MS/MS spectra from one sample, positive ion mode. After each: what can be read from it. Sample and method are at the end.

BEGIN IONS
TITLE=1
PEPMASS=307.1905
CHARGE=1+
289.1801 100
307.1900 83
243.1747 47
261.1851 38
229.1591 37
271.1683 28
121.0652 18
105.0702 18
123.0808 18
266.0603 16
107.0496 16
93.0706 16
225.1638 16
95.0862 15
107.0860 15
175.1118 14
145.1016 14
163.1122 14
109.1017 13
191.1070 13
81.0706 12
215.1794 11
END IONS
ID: The ion is C18H27O4+. Retention time: 4.7 min.
Peak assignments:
  81.0706: C6H9+
  93.0706: C7H9+
  95.0862: C7H11+
  105.0702: C8H9+
  107.0496: C7H7O+
  107.0860: C8H11+
  109.1017: C8H13+ (C10H14O4 lost)
  121.0652: C8H9O+ (C10H18O3 lost)
  123.0808: C8H11O+ (C10H16O3 lost)
  145.1016: C11H13+ (C7H14O4 lost)
  163.1122: C11H15O+ (C7H12O3 lost)
  175.1118: C12H15O+ (C6H12O3 lost)
  191.1070: C12H15O2+ (C6H12O2 lost)
  215.1794: C16H23+ (C2H4O4 lost)
  225.1638: C17H21+ (CH6O4 lost)
  229.1591: C16H21O+ (C2H6O3 lost)
  243.1747: C17H23O+ (CH2O2 + H2O lost)
  261.1851: C17H25O2+ (CH2O2 lost)
  289.1801: C18H25O3+ (H2O lost)
  307.1900: C18H27O4+ precursor

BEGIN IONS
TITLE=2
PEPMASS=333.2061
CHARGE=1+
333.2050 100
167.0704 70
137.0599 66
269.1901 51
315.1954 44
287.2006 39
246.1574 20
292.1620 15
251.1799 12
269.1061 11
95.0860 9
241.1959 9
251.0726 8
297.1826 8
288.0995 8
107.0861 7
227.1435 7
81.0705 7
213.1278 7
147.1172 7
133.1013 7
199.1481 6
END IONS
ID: The ion is C20H29O4+. Retention time: 4.7 min.
Peak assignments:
  81.0705: C6H9+
  95.0860: C7H11+
  107.0861: C8H11+
  133.1013: C10H13+
  137.0599: C8H9O2+ (C12H20O2 lost)
  147.1172: C11H15+ (C9H14O4 lost)
  167.0704: C9H11O3+ (C11H18O lost)
  199.1481: C15H19+ (C5H10O4 lost)
  213.1278: C15H17O+ (C5H12O3 lost)
  227.1435: C16H19O+ (C4H10O3 lost)
  241.1959: C18H25+ (C2H4O4 lost)
  251.1799: C19H23+ (CH6O4 lost)
  269.1901: C19H25O+ (CH2O2 + H2O lost)
  287.2006: C19H27O2+ (CH2O2 lost)
  315.1954: C20H27O3+ (H2O lost)
  333.2050: C20H29O4+ precursor

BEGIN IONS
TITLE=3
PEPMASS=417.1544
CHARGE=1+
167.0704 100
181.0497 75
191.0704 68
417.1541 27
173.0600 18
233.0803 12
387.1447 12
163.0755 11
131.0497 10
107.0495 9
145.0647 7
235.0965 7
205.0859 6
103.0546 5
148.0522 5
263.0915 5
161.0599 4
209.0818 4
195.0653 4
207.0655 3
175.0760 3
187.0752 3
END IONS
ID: The ion is C22H25O8+. Class: Furanoid lignans. Retention time: 4.7 min.
Peak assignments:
  103.0546: C8H7+
  107.0495: C7H7O+
  131.0497: C9H7O+
  145.0647: C10H9O+
  161.0599: C10H9O2+
  163.0755: C10H11O2+
  167.0704: C9H11O3+
  173.0600: C11H9O2+
  181.0497: C9H9O4+
  191.0704: C11H11O3+
  205.0859: C12H13O3+
  235.0965: C13H15O4+ (C9H10O4 lost)
  263.0915: C14H15O5+ (C8H10O3 lost)
  387.1447: C21H23O7+ (CH2O lost)
  417.1541: C22H25O8+ precursor

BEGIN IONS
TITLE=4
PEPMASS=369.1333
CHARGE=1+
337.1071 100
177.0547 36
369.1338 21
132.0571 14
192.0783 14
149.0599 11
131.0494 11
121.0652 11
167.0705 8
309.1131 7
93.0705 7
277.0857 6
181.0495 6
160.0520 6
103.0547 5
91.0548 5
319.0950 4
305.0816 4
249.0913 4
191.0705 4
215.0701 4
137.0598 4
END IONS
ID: The ion is C21H21O6+. Retention time: 4.8 min.
Peak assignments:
  91.0548: C7H7+
  93.0705: C7H9+
  103.0547: C8H7+
  121.0652: C8H9O+
  131.0494: C9H7O+
  132.0571: C9H8O+•
  137.0598: C8H9O2+
  149.0599: C9H9O2+
  167.0705: C9H11O3+
  177.0547: C10H9O3+ (C11H12O3 lost)
  181.0495: C9H9O4+ (C12H12O2 lost)
  191.0705: C11H11O3+ (C10H10O3 lost)
  192.0783: C11H12O3+•
  215.0701: C13H11O3+ (C8H10O3 lost)
  249.0913: C17H13O2+ (C4H8O4 lost)
  277.0857: C18H13O3+ (C3H8O3 lost)
  305.0816: C19H13O4+ (C2H8O2 lost)
  309.1131: C19H17O4+ (C2H4O2 lost)
  337.1071: C20H17O5+ (CH4O lost)
  369.1338: C21H21O6+ precursor

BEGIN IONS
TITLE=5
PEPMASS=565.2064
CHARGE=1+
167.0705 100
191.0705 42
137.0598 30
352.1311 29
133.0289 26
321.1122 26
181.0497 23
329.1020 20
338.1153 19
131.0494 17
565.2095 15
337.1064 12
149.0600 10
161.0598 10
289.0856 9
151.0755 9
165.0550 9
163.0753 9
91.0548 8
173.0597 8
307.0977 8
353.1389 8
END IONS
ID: The ion is C31H33O10+. Retention time: 4.8 min.
Peak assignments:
  91.0548: C7H7+
  131.0494: C9H7O+
  133.0289: C8H5O2+
  137.0598: C8H9O2+
  149.0600: C9H9O2+
  151.0755: C9H11O2+
  161.0598: C10H9O2+
  163.0753: C10H11O2+
  165.0550: C9H9O3+
  167.0705: C9H11O3+
  173.0597: C11H9O2+
  181.0497: C9H9O4+
  191.0705: C11H11O3+
  289.0856: C19H13O3+
  307.0977: C19H15O4+
  321.1122: C20H17O4+
  329.1020: C18H17O6+
  338.1153: C20H18O5+•
  352.1311: C21H20O5+•
  353.1389: C21H21O5+
  565.2095: C31H33O10+ precursor

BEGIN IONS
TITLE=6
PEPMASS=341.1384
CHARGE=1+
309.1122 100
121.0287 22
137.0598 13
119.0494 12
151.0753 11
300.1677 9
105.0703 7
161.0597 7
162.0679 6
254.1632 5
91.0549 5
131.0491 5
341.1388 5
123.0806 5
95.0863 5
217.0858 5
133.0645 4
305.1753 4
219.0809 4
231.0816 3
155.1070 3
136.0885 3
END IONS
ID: The ion is C20H21O5+. Retention time: 4.8 min.
Peak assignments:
  91.0549: C7H7+
  95.0863: C7H11+
  105.0703: C8H9+
  119.0494: C8H7O+
  121.0287: C7H5O2+
  123.0806: C8H11O+
  131.0491: C9H7O+
  133.0645: C9H9O+
  137.0598: C8H9O2+
  151.0753: C9H11O2+ (C11H10O3 lost)
  161.0597: C10H9O2+ (C10H12O3 lost)
  217.0858: C13H13O3+ (C7H8O2 lost)
  309.1122: C19H17O4+ (CH4O lost)
  341.1388: C20H21O5+ precursor

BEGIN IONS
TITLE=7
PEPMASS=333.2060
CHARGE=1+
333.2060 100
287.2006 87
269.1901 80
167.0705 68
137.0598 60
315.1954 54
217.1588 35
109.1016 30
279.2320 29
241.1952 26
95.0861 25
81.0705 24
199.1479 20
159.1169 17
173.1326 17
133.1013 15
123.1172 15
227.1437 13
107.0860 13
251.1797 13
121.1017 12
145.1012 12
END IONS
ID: The ion is C20H29O4+. Retention time: 4.8 min.
Peak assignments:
  81.0705: C6H9+
  95.0861: C7H11+
  107.0860: C8H11+
  109.1016: C8H13+
  123.1172: C9H15+
  133.1013: C10H13+
  137.0598: C8H9O2+ (C12H20O2 lost)
  145.1012: C11H13+ (C9H16O4 lost)
  159.1169: C12H15+ (C8H14O4 lost)
  167.0705: C9H11O3+ (C11H18O lost)
  173.1326: C13H17+ (C7H12O4 lost)
  199.1479: C15H19+ (C5H10O4 lost)
  217.1588: C15H21O+ (C5H8O3 lost)
  227.1437: C16H19O+ (C4H10O3 lost)
  241.1952: C18H25+ (C2H4O4 lost)
  251.1797: C19H23+ (CH6O4 lost)
  269.1901: C19H25O+ (CH2O2 + H2O lost)
  287.2006: C19H27O2+ (CH2O2 lost)
  315.1954: C20H27O3+ (H2O lost)
  333.2060: C20H29O4+ precursor

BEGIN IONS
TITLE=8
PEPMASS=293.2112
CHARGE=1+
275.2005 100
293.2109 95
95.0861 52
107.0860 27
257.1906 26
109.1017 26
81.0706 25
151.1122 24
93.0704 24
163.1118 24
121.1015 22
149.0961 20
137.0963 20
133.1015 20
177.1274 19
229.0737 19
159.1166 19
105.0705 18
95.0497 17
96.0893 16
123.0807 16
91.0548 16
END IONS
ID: The ion is C18H29O3+. Class: Fatty Acyls. Retention time: 4.8 min.
Peak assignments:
  81.0706: C6H9+
  91.0548: C7H7+
  93.0704: C7H9+
  95.0497: C6H7O+ (C12H22O2 lost)
  95.0861: C7H11+ (C11H18O3 lost)
  105.0705: C8H9+ (C10H20O3 lost)
  107.0860: C8H11+ (C10H18O3 lost)
  109.1017: C8H13+ (C10H16O3 lost)
  123.0807: C8H11O+ (C10H18O2 lost)
  133.1015: C10H13+ (C8H16O3 lost)
  137.0963: C9H13O+ (C9H16O2 lost)
  149.0961: C10H13O+ (C8H16O2 lost)
  151.1122: C10H15O+ (C8H14O2 lost)
  159.1166: C12H15+ (C6H14O3 lost)
  163.1118: C11H15O+ (C7H14O2 lost)
  177.1274: C12H17O+ (C6H12O2 lost)
  257.1906: C18H25O+ (2 H2O lost)
  275.2005: C18H27O2+ (H2O lost)
  293.2109: C18H29O3+ precursor

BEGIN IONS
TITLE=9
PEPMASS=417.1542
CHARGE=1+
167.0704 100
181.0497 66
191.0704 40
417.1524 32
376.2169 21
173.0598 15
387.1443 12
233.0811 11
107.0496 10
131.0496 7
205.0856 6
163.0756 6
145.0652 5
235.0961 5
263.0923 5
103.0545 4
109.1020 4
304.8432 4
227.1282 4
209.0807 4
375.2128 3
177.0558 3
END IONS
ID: The ion is C22H25O8+. Class: Furanoid lignans. Retention time: 4.8 min.
Peak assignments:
  107.0496: C7H7O+
  131.0496: C9H7O+
  145.0652: C10H9O+
  163.0756: C10H11O2+
  167.0704: C9H11O3+
  173.0598: C11H9O2+
  181.0497: C9H9O4+
  191.0704: C11H11O3+
  205.0856: C12H13O3+
  233.0811: C13H13O4+ (C9H12O4 lost)
  235.0961: C13H15O4+ (C9H10O4 lost)
  263.0923: C14H15O5+ (C8H10O3 lost)
  387.1443: C21H23O7+ (CH2O lost)
  417.1524: C22H25O8+ precursor

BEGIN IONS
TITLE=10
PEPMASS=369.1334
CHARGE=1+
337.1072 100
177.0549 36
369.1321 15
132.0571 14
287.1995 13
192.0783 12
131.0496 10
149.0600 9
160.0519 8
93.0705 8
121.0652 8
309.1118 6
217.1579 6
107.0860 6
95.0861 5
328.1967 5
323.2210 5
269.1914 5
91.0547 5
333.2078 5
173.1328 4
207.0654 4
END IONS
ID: Ion C21H21O6+, likely [M+H]+ of C21H20O6; structure open. Retention time: 4.9 min.
Peak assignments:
  91.0547: C7H7+
  93.0705: C7H9+
  95.0861: C7H11+
  107.0860: C8H11+
  121.0652: C8H9O+
  131.0496: C9H7O+
  132.0571: C9H8O+•
  149.0600: C9H9O2+
  173.1328: C13H17+ (C8H4O6 lost)
  177.0549: C10H9O3+ (C11H12O3 lost)
  192.0783: C11H12O3+•
  207.0654: C11H11O4+ (C10H10O2 lost)
  337.1072: C20H17O5+ (CH4O lost)
  369.1321: C21H21O6+ precursor

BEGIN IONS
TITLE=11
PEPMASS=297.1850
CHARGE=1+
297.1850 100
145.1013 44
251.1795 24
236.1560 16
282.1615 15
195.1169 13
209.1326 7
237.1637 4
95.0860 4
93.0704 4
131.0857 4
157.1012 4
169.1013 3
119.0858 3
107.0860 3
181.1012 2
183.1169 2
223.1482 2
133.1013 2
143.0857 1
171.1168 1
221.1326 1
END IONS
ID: The ion is C20H25O2+. Class: Prenol lipids. Retention time: 4.9 min.
Peak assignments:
  93.0704: C7H9+
  95.0860: C7H11+
  107.0860: C8H11+ (C12H14O2 lost)
  119.0858: C9H11+ (C11H14O2 lost)
  131.0857: C10H11+ (C10H14O2 lost)
  133.1013: C10H13+ (C10H12O2 lost)
  145.1013: C11H13+ (C9H12O2 lost)
  157.1012: C12H13+ (C8H12O2 lost)
  169.1013: C13H13+ (C7H12O2 lost)
  181.1012: C14H13+ (C6H12O2 lost)
  183.1169: C14H15+ (C6H10O2 lost)
  195.1169: C15H15+ (C5H10O2 lost)
  209.1326: C16H17+ (C4H8O2 lost)
  223.1482: C17H19+ (C3H6O2 lost)
  236.1560: C18H20+•
  237.1637: C18H21+ (C2H4O2 lost)
  251.1795: C19H23+ (CH2O2 lost)
  282.1615: C19H22O2+•
  297.1850: C20H25O2+ precursor

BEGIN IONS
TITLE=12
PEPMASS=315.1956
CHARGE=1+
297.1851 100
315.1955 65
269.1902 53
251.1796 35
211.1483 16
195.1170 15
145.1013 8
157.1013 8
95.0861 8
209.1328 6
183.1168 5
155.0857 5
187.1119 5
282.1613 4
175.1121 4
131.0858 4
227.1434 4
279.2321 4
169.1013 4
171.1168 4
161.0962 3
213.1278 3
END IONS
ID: The ion is C20H27O3+. Class: Prenol lipids. Possibly an in-source product of scan 7. Retention time: 4.9 min.
Peak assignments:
  95.0861: C7H11+
  145.1013: C11H13+ (C9H14O3 lost)
  155.0857: C12H11+ (C8H16O3 lost)
  157.1013: C12H13+ (C8H14O3 lost)
  175.1121: C12H15O+ (C8H12O2 lost)
  183.1168: C14H15+ (C6H12O3 lost)
  187.1119: C13H15O+ (C7H12O2 lost)
  195.1170: C15H15+ (C5H12O3 lost)
  209.1328: C16H17+ (C4H10O3 lost)
  211.1483: C16H19+ (C4H8O3 lost)
  251.1796: C19H23+ (CH2O2 + H2O lost)
  269.1902: C19H25O+ (CH2O2 lost)
  297.1851: C20H25O2+ (H2O lost)
  315.1955: C20H27O3+ precursor

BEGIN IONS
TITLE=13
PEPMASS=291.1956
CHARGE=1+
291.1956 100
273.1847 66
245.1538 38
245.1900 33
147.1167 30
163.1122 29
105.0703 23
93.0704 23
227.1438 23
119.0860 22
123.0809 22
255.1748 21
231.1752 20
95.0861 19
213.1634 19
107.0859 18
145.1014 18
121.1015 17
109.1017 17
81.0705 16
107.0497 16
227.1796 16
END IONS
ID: The ion is C18H27O3+. Retention time: 4.9 min.
Peak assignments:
  81.0705: C6H9+
  93.0704: C7H9+ (C11H18O3 lost)
  95.0861: C7H11+ (C11H16O3 lost)
  105.0703: C8H9+ (C10H18O3 lost)
  107.0497: C7H7O+ (C11H20O2 lost)
  107.0859: C8H11+ (C10H16O3 lost)
  109.1017: C8H13+ (C10H14O3 lost)
  119.0860: C9H11+ (C9H16O3 lost)
  123.0809: C8H11O+ (C10H16O2 lost)
  145.1014: C11H13+ (C7H14O3 lost)
  147.1167: C11H15+ (C7H12O3 lost)
  163.1122: C11H15O+ (C7H12O2 lost)
  213.1634: C16H21+ (C2H6O3 lost)
  227.1438: C16H19O+ (C2H8O2 lost)
  227.1796: C17H23+ (CH2O2 + H2O lost)
  231.1752: C16H23O+ (C2H4O2 lost)
  245.1538: C16H21O2+ (C2H6O lost)
  245.1900: C17H25O+ (CH2O2 lost)
  255.1748: C18H23O+ (2 H2O lost)
  273.1847: C18H25O2+ (H2O lost)
  291.1956: C18H27O3+ precursor

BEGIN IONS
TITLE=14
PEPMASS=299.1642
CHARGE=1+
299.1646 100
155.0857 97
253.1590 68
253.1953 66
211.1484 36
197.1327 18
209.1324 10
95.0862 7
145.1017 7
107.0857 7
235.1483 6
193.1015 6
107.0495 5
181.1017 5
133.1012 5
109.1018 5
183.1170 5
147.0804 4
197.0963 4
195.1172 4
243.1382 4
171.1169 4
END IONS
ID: The ion is C19H23O3+. Retention time: 4.9 min.
Ranked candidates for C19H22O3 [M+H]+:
  CC(=O)c1ccc2c(c1)C1C(=O)OCC3(C)CCCC2(C)C13, p=7%
  CC(C)c1ccc2c(c1)C(=O)CC1C3(C)CCCC21OC3=O, p=4%
  none of these, p=89%
Peak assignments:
  95.0862: C7H11+
  107.0495: C7H7O+ (C12H16O2 lost)
  107.0857: C8H11+ (C11H12O3 lost)
  109.1018: C8H13+ (C11H10O3 lost)
  133.1012: C10H13+ (C9H10O3 lost)
  145.1017: C11H13+ (C8H10O3 lost)
  147.0804: C10H11O+ (C9H12O2 lost)
  155.0857: C12H11+ (C7H12O3 lost)
  171.1169: C13H15+ (C6H8O3 lost)
  181.1017: C14H13+ (C5H10O3 lost)
  183.1170: C14H15+ (C5H8O3 lost)
  193.1015: C15H13+ (C4H10O3 lost)
  195.1172: C15H15+ (C4H8O3 lost)
  197.0963: C14H13O+ (C5H10O2 lost)
  197.1327: C15H17+ (C4H6O3 lost)
  209.1324: C16H17+ (C3H6O3 lost)
  211.1484: C16H19+ (C3H4O3 lost)
  235.1483: C18H19+ (CH2O2 + H2O lost)
  243.1382: C16H19O2+ (C3H4O lost)
  253.1590: C18H21O+ (CH2O2 lost)
  299.1646: C19H23O3+ precursor

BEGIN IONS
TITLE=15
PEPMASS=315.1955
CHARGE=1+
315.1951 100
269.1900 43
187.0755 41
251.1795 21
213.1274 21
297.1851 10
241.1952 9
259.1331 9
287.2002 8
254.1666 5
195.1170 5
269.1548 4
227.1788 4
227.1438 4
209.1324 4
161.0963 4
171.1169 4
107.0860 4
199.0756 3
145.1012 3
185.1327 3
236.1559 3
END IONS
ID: The ion is C20H27O3+. Retention time: 5.0 min.
Peak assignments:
  107.0860: C8H11+
  145.1012: C11H13+ (C9H14O3 lost)
  161.0963: C11H13O+ (C9H14O2 lost)
  171.1169: C13H15+ (C7H12O3 lost)
  185.1327: C14H17+ (C6H10O3 lost)
  187.0755: C12H11O2+ (C8H16O lost)
  195.1170: C15H15+ (C5H12O3 lost)
  199.0756: C13H11O2+ (C7H16O lost)
  209.1324: C16H17+ (C4H10O3 lost)
  213.1274: C15H17O+ (C5H10O2 lost)
  227.1438: C16H19O+ (C4H8O2 lost)
  241.1952: C18H25+ (C2H2O3 lost)
  251.1795: C19H23+ (CH2O2 + H2O lost)
  254.1666: C18H22O+•
  259.1331: C16H19O3+ (C4H8 lost)
  269.1548: C18H21O2+ (C2H6O lost)
  269.1900: C19H25O+ (CH2O2 lost)
  287.2002: C19H27O2+ (CO lost)
  297.1851: C20H25O2+ (H2O lost)
  315.1951: C20H27O3+ precursor

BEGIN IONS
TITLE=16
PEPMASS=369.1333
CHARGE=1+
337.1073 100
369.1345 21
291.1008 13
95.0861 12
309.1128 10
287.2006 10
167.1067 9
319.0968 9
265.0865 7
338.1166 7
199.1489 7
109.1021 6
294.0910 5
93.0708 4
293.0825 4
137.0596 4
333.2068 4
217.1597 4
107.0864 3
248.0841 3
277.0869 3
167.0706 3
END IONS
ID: The ion is C21H21O6+. Retention time: 5.0 min.
Peak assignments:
  93.0708: C7H9+
  95.0861: C7H11+
  109.1021: C8H13+
  167.1067: C10H15O2+
  265.0865: C17H13O3+ (C4H8O3 lost)
  293.0825: C18H13O4+ (C3H8O2 lost)
  309.1128: C19H17O4+ (C2H4O2 lost)
  319.0968: C20H15O4+ (CH6O2 lost)
  337.1073: C20H17O5+ (CH4O lost)
  369.1345: C21H21O6+ precursor

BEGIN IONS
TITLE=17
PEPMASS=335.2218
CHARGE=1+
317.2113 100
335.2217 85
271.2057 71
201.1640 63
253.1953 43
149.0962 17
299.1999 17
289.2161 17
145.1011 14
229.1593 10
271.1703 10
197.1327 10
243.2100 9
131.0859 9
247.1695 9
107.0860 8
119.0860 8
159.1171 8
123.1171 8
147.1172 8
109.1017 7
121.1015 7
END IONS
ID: Ion C20H31O4+, likely [M+H]+ of C20H30O4; structure open. Class: Prenol lipids. Retention time: 5.0 min.
Ranked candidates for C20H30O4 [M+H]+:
  C=CC1(C)CC(O)C2(CCC3C(C)(C(=O)O)CCCC3(C)C2=O)C1, p=9%
  8alpha-8-Hydroxy-12-oxo-13-abieten-18-oic acid, CC(C)C1=CC2(O)CCC3C(C)(C(=O)O)CCCC3(C)C2CC1=O, p=7%
  none of these, p=84%
Peak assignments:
  107.0860: C8H11+
  109.1017: C8H13+
  119.0860: C9H11+
  123.1171: C9H15+
  131.0859: C10H11+
  145.1011: C11H13+ (C9H18O4 lost)
  147.1172: C11H15+ (C9H16O4 lost)
  149.0962: C10H13O+ (C10H18O3 lost)
  159.1171: C12H15+ (C8H16O4 lost)
  201.1640: C15H21+ (C5H10O4 lost)
  229.1593: C16H21O+ (C4H10O3 lost)
  247.1695: C16H23O2+ (C4H8O2 lost)
  253.1953: C19H25+ (CH6O4 lost)
  271.1703: C18H23O2+ (C2H8O2 lost)
  271.2057: C19H27O+ (CH2O2 + H2O lost)
  289.2161: C19H29O2+ (CH2O2 lost)
  317.2113: C20H29O3+ (H2O lost)
  335.2217: C20H31O4+ precursor

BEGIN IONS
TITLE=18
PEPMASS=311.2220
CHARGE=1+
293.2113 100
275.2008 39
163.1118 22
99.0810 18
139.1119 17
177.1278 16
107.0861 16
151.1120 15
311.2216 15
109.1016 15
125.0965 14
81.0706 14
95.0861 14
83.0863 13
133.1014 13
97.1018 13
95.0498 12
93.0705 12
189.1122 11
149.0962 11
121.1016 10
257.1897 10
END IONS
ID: The ion is C18H31O4+. Retention time: 5.1 min.
Peak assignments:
  81.0706: C6H9+
  83.0863: C6H11+
  93.0705: C7H9+
  95.0498: C6H7O+
  95.0861: C7H11+
  97.1018: C7H13+
  99.0810: C6H11O+
  107.0861: C8H11+
  109.1016: C8H13+
  125.0965: C8H13O+ (C10H18O3 lost)
  133.1014: C10H13+ (C8H18O4 lost)
  139.1119: C9H15O+ (C9H16O3 lost)
  149.0962: C10H13O+ (C8H18O3 lost)
  151.1120: C10H15O+ (C8H16O3 lost)
  163.1118: C11H15O+ (C7H16O3 lost)
  177.1278: C12H17O+ (C6H14O3 lost)
  189.1122: C9H17O4+ (C9H14 lost)
  257.1897: C18H25O+ (3 H2O lost)
  275.2008: C18H27O2+ (2 H2O lost)
  293.2113: C18H29O3+ (H2O lost)
  311.2216: C18H31O4+ precursor

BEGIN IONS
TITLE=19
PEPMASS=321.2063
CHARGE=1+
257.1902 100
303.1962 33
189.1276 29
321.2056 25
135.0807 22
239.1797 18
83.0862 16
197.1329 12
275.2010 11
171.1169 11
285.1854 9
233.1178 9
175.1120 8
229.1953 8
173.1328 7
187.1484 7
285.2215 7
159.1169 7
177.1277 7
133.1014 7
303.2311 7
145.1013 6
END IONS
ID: Ion C19H29O4+, likely [M+H]+ of C19H28O4; structure open. Retention time: 5.1 min.
Ranked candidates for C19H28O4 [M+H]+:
  CC1(C(=O)O)CCCC2(C)C1CC(=O)C13CC(O)C(CCC12)C3, p=6%
  CC1(C(=O)O)CCCC2(C)C3CC4(O)CCC3(CCC12)CC4=O, p=4%
  CC1(C(=O)O)CCCC2(C)C3CCC4(O)CC3(CCC12)CC4=O, p=3%
  none of these, p=87%
Peak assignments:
  83.0862: C6H11+
  133.1014: C10H13+ (C9H16O4 lost)
  135.0807: C9H11O+ (C10H18O3 lost)
  145.1013: C11H13+ (C8H16O4 lost)
  159.1169: C12H15+ (C7H14O4 lost)
  171.1169: C13H15+ (C6H14O4 lost)
  173.1328: C13H17+ (C6H12O4 lost)
  175.1120: C12H15O+ (C7H14O3 lost)
  177.1277: C12H17O+ (C7H12O3 lost)
  187.1484: C14H19+ (C5H10O4 lost)
  189.1276: C13H17O+ (C6H12O3 lost)
  229.1953: C17H25+ (C2H4O4 lost)
  233.1178: C14H17O3+ (C5H12O lost)
  239.1797: C18H23+ (CH6O4 lost)
  257.1902: C18H25O+ (CH2O2 + H2O lost)
  275.2010: C18H27O2+ (CH2O2 lost)
  285.1854: C19H25O2+ (2 H2O lost)
  303.1962: C19H27O3+ (H2O lost)
  321.2056: C19H29O4+ precursor

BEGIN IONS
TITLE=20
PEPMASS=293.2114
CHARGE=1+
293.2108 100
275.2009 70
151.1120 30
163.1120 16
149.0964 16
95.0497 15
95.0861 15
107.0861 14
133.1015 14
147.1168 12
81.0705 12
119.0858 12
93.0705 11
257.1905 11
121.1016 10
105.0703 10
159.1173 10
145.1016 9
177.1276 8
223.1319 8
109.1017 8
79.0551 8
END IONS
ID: The ion is C18H29O3+. Retention time: 5.1 min.
Peak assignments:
  79.0551: C6H7+
  81.0705: C6H9+
  93.0705: C7H9+
  95.0497: C6H7O+ (C12H22O2 lost)
  95.0861: C7H11+ (C11H18O3 lost)
  105.0703: C8H9+ (C10H20O3 lost)
  107.0861: C8H11+ (C10H18O3 lost)
  109.1017: C8H13+ (C10H16O3 lost)
  119.0858: C9H11+ (C9H18O3 lost)
  133.1015: C10H13+ (C8H16O3 lost)
  145.1016: C11H13+ (C7H16O3 lost)
  147.1168: C11H15+ (C7H14O3 lost)
  149.0964: C10H13O+ (C8H16O2 lost)
  151.1120: C10H15O+ (C8H14O2 lost)
  159.1173: C12H15+ (C6H14O3 lost)
  163.1120: C11H15O+ (C7H14O2 lost)
  177.1276: C12H17O+ (C6H12O2 lost)
  257.1905: C18H25O+ (2 H2O lost)
  275.2009: C18H27O2+ (H2O lost)
  293.2108: C18H29O3+ precursor

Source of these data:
Source: Mus musculus
Acquired on: Q Exactive
Extract: methanol-water (4:1)
Method: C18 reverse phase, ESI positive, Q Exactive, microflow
Material: feces
Dataset: 09182020 Mouse diet study microflow
Keywords: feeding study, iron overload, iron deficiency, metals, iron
